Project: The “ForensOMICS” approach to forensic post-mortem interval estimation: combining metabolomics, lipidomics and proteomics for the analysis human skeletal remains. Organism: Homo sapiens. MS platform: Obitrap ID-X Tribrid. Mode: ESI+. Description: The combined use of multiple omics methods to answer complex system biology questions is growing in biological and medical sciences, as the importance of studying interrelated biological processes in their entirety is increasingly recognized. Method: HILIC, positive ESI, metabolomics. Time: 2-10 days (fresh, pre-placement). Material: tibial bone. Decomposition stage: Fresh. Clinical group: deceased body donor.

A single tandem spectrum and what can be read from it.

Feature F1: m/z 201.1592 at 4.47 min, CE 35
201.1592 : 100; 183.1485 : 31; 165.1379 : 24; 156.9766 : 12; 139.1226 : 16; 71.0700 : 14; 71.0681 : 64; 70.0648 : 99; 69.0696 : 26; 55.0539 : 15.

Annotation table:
F1 (201.1592): Ion formula C10H21N2O2+; adduct and structure open. Confidence 0.97.
